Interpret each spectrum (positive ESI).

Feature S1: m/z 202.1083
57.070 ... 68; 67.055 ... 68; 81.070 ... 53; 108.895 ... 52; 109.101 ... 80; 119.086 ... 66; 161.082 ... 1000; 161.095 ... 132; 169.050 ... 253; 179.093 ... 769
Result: Ion formula C10H12N5+; adduct and structure open. Confidence 0.99. Retention 31 s.
Assigned peaks: 57.070 C4H9+ loss of C6H3N5; 67.055 C5H7+ loss of C5H5N5; 81.070 C6H9+ loss of C4H3N5; 161.082 C8H9N4+ loss of C2H3N; 161.095 C9H11N3+•

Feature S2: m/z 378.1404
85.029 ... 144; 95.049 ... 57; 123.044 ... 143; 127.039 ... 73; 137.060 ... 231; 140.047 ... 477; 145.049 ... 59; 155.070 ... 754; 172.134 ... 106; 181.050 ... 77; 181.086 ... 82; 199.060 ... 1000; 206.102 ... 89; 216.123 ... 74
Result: [M+NH4]+ of C15H20O10: Glucosyringic acid, COc1cc(C(=O)O)cc(OC)c1OC1OC(CO)C(O)C(O)C1O, or an isomer much like it. Likely class: Tannins. Confidence 0.91. Retention 40 s.
Assigned peaks: 85.029 C4H5O2+; 95.049 C6H7O+; 123.044 C7H7O2+; 127.039 C6H7O3+; 137.060 C8H9O2+; 140.047 C7H8O3+•; 145.049 C6H9O4+; 155.070 C8H11O3+; 172.134 C9H18NO2+; 181.050 C9H9O4+ loss of C6H15NO6; 181.086 C10H13O3+ loss of C5H11NO7; 199.060 C9H11O5+ loss of C6H13NO5; 206.102 C8H16NO5+ loss of C7H8O5; 216.123 C10H18NO4+ loss of C5H6O6
Chance of each structure for C15H20O10 [M+NH4]+: Glucosyringic acid, COc1cc(C(=O)O)cc(OC)c1OC1OC(CO)C(O)C(O)C1O, p=0.39; Benzoic acid + 1O, 2MeO, O-Hex, COc1cc(C(=O)OC2OC(CO)C(O)C(O)C2O)cc(OC)c1O, p=0.12; none of these, p=0.49

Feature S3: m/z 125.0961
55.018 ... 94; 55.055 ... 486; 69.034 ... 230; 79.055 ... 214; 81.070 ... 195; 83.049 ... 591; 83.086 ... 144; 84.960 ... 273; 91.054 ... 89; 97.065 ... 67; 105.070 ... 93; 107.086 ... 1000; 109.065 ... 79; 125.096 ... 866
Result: Ion formula C8H13O+; adduct and structure open. Confidence 1.00. Retention 57 s.
Assigned peaks: 55.018 C3H3O+ loss of C5H10; 55.055 C4H7+ loss of C4H6O; 69.034 C4H5O+ loss of C4H8; 79.055 C6H7+ loss of C2H6O; 81.070 C6H9+ loss of C2H4O; 83.049 C5H7O+ loss of C3H6; 83.086 C6H11+ loss of C2H2O; 91.054 C7H7+ loss of CH6O; 97.065 C6H9O+ loss of C2H4; 107.086 C8H11+ loss of H2O; 109.065 C7H9O+ loss of CH4

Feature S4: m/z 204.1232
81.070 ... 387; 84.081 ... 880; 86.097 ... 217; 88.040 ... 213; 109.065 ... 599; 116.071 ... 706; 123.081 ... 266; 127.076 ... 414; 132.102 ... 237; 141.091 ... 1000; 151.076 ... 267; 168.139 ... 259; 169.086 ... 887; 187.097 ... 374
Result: Ion formula C9H18NO4+; adduct and structure open. Confidence 1.00. Retention 45 s.
Assigned peaks: 81.070 C6H9+ loss of C3H9NO4; 84.081 C5H10N+ loss of C4H8O4; 86.097 C5H12N+ loss of C4H6O4; 88.040 C3H6NO2+ loss of C6H12O2; 109.065 C7H9O+ loss of C2H9NO3; 116.071 C5H10NO2+ loss of C4H8O2; 127.076 C7H11O2+ loss of C2H7NO2; 132.102 C6H14NO2+ loss of C3H4O2; 141.091 C8H13O2+ loss of CH5NO2; 151.076 C9H11O2+ loss of 2 H2O + NH3; 169.086 C9H13O3+ loss of H2O + NH3; 187.097 C9H15O4+ loss of NH3

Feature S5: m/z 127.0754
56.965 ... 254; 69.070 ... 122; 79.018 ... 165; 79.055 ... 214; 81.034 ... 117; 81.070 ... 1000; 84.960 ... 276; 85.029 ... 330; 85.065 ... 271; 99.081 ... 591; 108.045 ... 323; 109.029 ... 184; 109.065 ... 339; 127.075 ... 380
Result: Ion formula C7H11O2+; adduct and structure open. Confidence 1.00. Retention 45 s.
Assigned peaks: 69.070 C5H9+ loss of C2H2O2; 79.018 C5H3O+ loss of C2H8O; 79.055 C6H7+ loss of CH4O2; 81.034 C5H5O+ loss of C2H6O; 81.070 C6H9+ loss of CH2O2; 85.029 C4H5O2+ loss of C3H6; 85.065 C5H9O+ loss of C2H2O; 99.081 C6H11O+ loss of CO; 109.065 C7H9O+ loss of H2O; 127.075 precursor

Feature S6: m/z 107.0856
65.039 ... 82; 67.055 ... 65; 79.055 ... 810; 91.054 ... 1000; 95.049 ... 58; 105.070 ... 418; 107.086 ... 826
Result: Ion formula C8H11+; adduct and structure open. Confidence 1.00. Retention 56 s.
Assigned peaks: 65.039 C5H5+ loss of C3H6; 67.055 C5H7+ loss of C3H4; 79.055 C6H7+ loss of C2H4; 91.054 C7H7+ loss of CH4; 107.086 precursor

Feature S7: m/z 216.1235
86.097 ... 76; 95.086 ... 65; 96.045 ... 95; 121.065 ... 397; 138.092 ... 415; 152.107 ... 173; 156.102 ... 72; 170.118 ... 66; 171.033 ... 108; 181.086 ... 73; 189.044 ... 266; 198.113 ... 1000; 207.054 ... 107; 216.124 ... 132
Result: Likely formula C10H17NO4 ([M+H]+, ion C10H18NO4+). Confidence 0.87. Retention 48 s.
Assigned peaks: 86.097 C5H12N+ loss of C5H6O4; 95.086 C7H11+ loss of C3H7NO4; 96.045 C5H6NO+ loss of C5H12O3; 121.065 C8H9O+ loss of C2H9NO3; 138.092 C8H12NO+ loss of C2H6O3; 152.107 C9H14NO+ loss of CH2O2 + H2O; 156.102 C8H14NO2+ loss of C2H4O2; 170.118 C9H16NO2+ loss of CH2O2; 181.086 C10H13O3+ loss of H2O + NH3; 198.113 C10H16NO3+ loss of H2O; 216.124 precursor

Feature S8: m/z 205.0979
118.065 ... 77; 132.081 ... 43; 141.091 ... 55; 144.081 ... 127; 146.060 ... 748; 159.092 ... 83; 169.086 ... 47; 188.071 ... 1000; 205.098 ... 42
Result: Neutral formula C11H12N2O2 ([M+H]+); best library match Tryptophan, SMILES NC(Cc1c[nH]c2ccccc12)C(=O)O. Alternative with the same formula: O=C(O)CNCc1c[nH]c2ccccc12. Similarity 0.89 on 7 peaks. Retention 56 s.
Assigned peaks: 118.065 C8H8N+ loss of C3H5NO2; 132.081 C9H10N+ loss of C2H3NO2; 144.081 C10H10N+ loss of CH3NO2; 146.060 C9H8NO+ loss of C2H5NO; 159.092 C10H11N2+ loss of CH2O2; 188.071 C11H10NO2+ loss of NH3; 205.098 precursor

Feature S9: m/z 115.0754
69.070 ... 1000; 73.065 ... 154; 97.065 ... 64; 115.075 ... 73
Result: Likely formula C6H10O2 ([M+H]+, ion C6H11O2+). Likely class: Lactones. Confidence 0.99. Retention 52 s.
Assigned peaks: 69.070 C5H9+ loss of CH2O2; 73.065 C4H9O+ loss of C2H2O; 97.065 C6H9O+ loss of H2O; 115.075 precursor
Chance of each structure for C6H10O2 [M+H]+: Caprolactone, O=C1CCCCCO1, p=0.27; 5-Hexanolide, CC1CCCC(=O)O1, p=0.05; Gamma-Caprolactone, CCC1CCC(=O)O1, p=0.04; none of these, p=0.64

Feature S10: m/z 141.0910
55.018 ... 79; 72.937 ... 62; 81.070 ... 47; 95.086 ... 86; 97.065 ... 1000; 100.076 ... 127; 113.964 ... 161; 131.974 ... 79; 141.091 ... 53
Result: Ion formula C8H13O2+; adduct and structure open. Confidence 1.00. Retention 35 s.
Assigned peaks: 55.018 C3H3O+ loss of C5H10O; 81.070 C6H9+ loss of C2H4O2; 95.086 C7H11+ loss of CH2O2; 97.065 C6H9O+ loss of C2H4O; 141.091 precursor
Chance of each structure for C8H12O2 [M+H]+: ethenyl hex-2-enoate, C=COC(=O)C=CCCC, p=0.23; 6-ethenoxyhex-1-en-3-one, C=COCCCC(=O)C=C, p=0.07; CCCC=CC(=O)CC=O (in silico), p=0.05; 5-oxooct-6-enal, CC=CC(=O)CCCC=O, p=0.04; ethenyl 4-methylpent-2-enoate, C=COC(=O)C=CC(C)C, p=0.04; none of these, p=0.57

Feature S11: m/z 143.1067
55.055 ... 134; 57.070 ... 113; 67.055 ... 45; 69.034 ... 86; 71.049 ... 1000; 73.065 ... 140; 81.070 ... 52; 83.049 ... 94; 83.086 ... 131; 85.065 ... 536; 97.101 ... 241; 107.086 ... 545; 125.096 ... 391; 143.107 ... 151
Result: Likely formula C8H14O2 ([M+H]+, ion C8H15O2+). Confidence 0.89. Retention 57 s.
Assigned peaks: 55.055 C4H7+ loss of C4H8O2; 57.070 C4H9+ loss of C4H6O2; 67.055 C5H7+ loss of C3H8O2; 69.034 C4H5O+ loss of C4H10O; 71.049 C4H7O+ loss of C4H8O; 73.065 C4H9O+ loss of C4H6O; 81.070 C6H9+ loss of C2H6O2; 83.049 C5H7O+ loss of C3H8O; 83.086 C6H11+ loss of C2H4O2; 85.065 C5H9O+ loss of C3H6O; 97.101 C7H13+ loss of CH2O2; 107.086 C8H11+ loss of 2 H2O; 143.107 precursor

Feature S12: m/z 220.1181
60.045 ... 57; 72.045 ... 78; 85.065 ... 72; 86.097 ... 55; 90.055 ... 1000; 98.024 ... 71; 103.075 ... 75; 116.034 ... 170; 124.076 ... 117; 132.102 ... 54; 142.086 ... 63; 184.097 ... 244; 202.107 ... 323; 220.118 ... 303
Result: Level 2: pantothenic acid | C9H17NO5 | [M+H]+ | CC(C)(CO)C(O)C(=O)NCCC(=O)O. Retention 35 s.
Assigned peaks: 72.045 C3H6NO+ loss of C6H12O4; 85.065 C5H9O+ loss of C4H9NO4; 86.097 C5H12N+ loss of C4H6O5; 90.055 C3H8NO2+ loss of C6H10O3; 98.024 C4H4NO2+ loss of C5H14O3; 103.075 C5H11O2+ loss of C4H7NO3; 116.034 C4H6NO3+ loss of C5H12O2; 124.076 C7H10NO+ loss of C2H8O4; 142.086 C7H12NO2+ loss of C2H6O3; 184.097 C9H14NO3+ loss of 2 H2O; 202.107 C9H16NO4+ loss of H2O; 220.118 precursor

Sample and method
Source: Homo sapiens
Acquired on: Q Exactive
This injection: clinical group: healthy; extract: ethanol-water (9:1); method: C18 positive ESI, Q Exactive; material: feces
Data set: Amerindians UrbanizationGradient
